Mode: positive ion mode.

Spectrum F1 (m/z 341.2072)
100.0757/15.5 [C5H10NO+]; 100.1121/8.6 [C6H14N+]; 114.0914/100.0 [C6H12NO+]; 126.0550/37.1 [C6H8NO2+]; 182.1176/23.7 [C10H16NO2+]; 196.1332/59.9 [C11H18NO2+]; 210.1126/43.4 [C11H16NO3+]; 242.1388/16.6 [C12H20NO4+ loss of C5H9NO]; 323.1965/20.5 [C17H27N2O4+ loss of H2O]; 341.2083/24.2 [C17H29N2O5+ (precursor)]
-> C17H29N2O5+; most likely C17H28N2O5 as [M+H]+. No structure assigned. Confidence 0.83. tR 4.3 min.

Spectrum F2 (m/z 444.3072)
86.0965/30.8 [C5H12N+]; 100.1121/17.5 [C6H14N+]; 114.0550/28.5 [C5H8NO2+]; 168.1383/17.5 [C10H18NO+]; 196.1332/100.0 [C11H18NO2+]; 210.1490/26.3 [C12H20NO2+]; 214.1438/46.9 [C11H20NO3+]; 323.1967/24.9; 426.2967/50.4 [C22H40N3O5+ loss of H2O]; 444.3065/43.9 [C22H42N3O6+ (precursor)]
-> Tentative composition C22H42N3O6+. Confidence 0.72. tR 4.3 min.
Chance of each structure for C22H38N2O6 [M+NH4]+: CC(C)C1OC(=O)C(C(C)C)N(C)C(=O)C(C(C)C)OC(=O)C(C(C)C)N(C)C1=O: 0.13 | none of these: 0.87

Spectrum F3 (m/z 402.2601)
100.1121/28.6 [C6H14N+]; 126.0914/21.3 [C7H12NO+]; 156.0656/24.4 [C7H10NO3+]; 208.1333/34.3 [C12H18NO2+]; 226.1439/100.0 [C12H20NO3+]; 240.1596/24.2 [C13H22NO3+]; 275.1966/24.0 [C13H27N2O4+]; 353.2073/63.4 [C18H29N2O5+ loss of CH7NO]; 385.2333/42.8 [C19H33N2O6+ loss of NH3]; 402.2655/25.6
-> C19H36N3O6+; most likely C19H35N3O6 as [M+H]+. No structure assigned. Confidence 0.84. tR 4.4 min.

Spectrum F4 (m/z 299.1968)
84.0445/26.4 [C4H6NO+]; 100.1120/69.0 [C6H14N+]; 128.0705/27.6; 141.1147/46.6; 154.1226/100.0 [C9H16NO+]; 182.1539/33.9 [C11H20NO+]; 199.1804/24.2 [C11H23N2O+]; 210.1488/70.6 [C12H20NO2+ loss of C3H7NO2]; 281.1860/39.0 [C15H25N2O3+ loss of H2O]; 282.1938/30.4 [C15H26N2O3+•]
-> C15H27N2O4+; most likely C15H26N2O4 as [M+H]+. No structure assigned. Confidence 0.78. tR 4.4 min.
Chance of each structure for C15H26N2O4 [M+H]+: 6-[[3-(azepan-1-yl)-3-oxopropyl]amino]-6-oxohexanoic acid, O=C(O)CCCCC(=O)NCCC(=O)N1CCCCCC1: 0.15 | C#CCOCCC(=O)NCCC(=O)NC(CO)CC(C)C: 0.05 | none of these: 0.80

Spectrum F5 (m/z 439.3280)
83.0857/3.1 [C6H11+]; 100.1121/45.1 [C6H14N+]; 114.0550/17.3 [C5H8NO2+]; 196.1332/31.8 [C11H18NO2+]; 209.1649/15.0 [C12H21N2O+]; 213.1598/4.0 [C11H21N2O2+]; 227.1755/6.8 [C12H23N2O2+]; 323.1967/9.3 [C17H27N2O4+]; 421.3179/3.3 [C23H41N4O3+ loss of H2O]; 439.3282/100.0 [C23H43N4O4+ (precursor)]
-> C23H43N4O4+; most likely C23H42N4O4 as [M+H]+. No structure assigned. Confidence 0.87. tR 4.4 min.
Chance of each structure for C23H42N4O4 [M+H]+: O=C1CCCCC(=O)NCCCCCCNC(=O)CCCC(=O)NCCCCCCN1 (in silico): 0.17 | none of these: 0.83

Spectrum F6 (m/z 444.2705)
86.0602/88.9 [C4H8NO+]; 100.0393/31.0 [C4H6NO2+]; 100.1121/21.1 [C6H14N+]; 182.1176/100.0 [C10H16NO2+]; 210.1489/33.3 [C12H20NO2+]; 214.1438/27.8 [C11H20NO3+]; 231.1705/23.6 [C11H23N2O3+]; 309.1810/38.9 [C16H25N2O4+]; 341.2073/19.3 [C17H29N2O5+]; 444.2691/27.9 [C21H38N3O7+ (precursor)]
-> C21H38N3O7+; most likely C21H37N3O7 as [M+H]+. No structure assigned. Confidence 0.92. tR 4.5 min.

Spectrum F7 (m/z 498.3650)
83.0857/22.4 [C6H11+]; 100.1121/24.1 [C6H14N+]; 128.1070/67.3 [C7H14NO+]; 210.1490/100.0 [C12H20NO2+]; 244.2021/20.3 [C12H26N3O2+]; 255.1705/48.6 [C13H23N2O3+]; 337.2123/20.5 [C18H29N2O4+]; 371.3023/21.6 [C19H39N4O3+]; 481.3389/40.9 [C25H45N4O5+ loss of NH3]; 498.3655/81.2 [C25H48N5O5+ (precursor)]
-> C25H48N5O5+; most likely C25H47N5O5 as [M+H]+. No structure assigned. Confidence 0.98. tR 4.5 min.

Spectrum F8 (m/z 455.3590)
100.1120/33.1 [C6H14N+]; 128.0706/13.8; 180.1383/23.8 [C11H18NO+]; 209.1649/15.9 [C12H21N2O+]; 210.1489/57.3 [C12H20NO2+]; 227.1754/18.2 [C12H23N2O2+]; 337.2122/17.9; 354.2388/24.5 [C18H32N3O4+]; 371.2654/31.2 [C18H35N4O4+ loss of C6H12]; 423.3330/100.0 [C23H43N4O3+ loss of CH4O]
-> C24H47N4O4+ fits the precursor and fragments; [M+H]+ of C24H46N4O4. Structure not assigned. tR 4.5 min.

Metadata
Source given for the study: environmental samples
Mass spectrometer: Q Exactive
Preparation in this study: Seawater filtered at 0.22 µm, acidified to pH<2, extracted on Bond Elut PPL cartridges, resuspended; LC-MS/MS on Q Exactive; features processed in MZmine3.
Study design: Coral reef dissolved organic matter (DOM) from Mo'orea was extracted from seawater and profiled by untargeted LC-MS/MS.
Method: Q Exactive LC-MS/MS, PPL extract
Setting: coral reef, Mo'orea
Material: seawater DOM (PPL extract)
Study: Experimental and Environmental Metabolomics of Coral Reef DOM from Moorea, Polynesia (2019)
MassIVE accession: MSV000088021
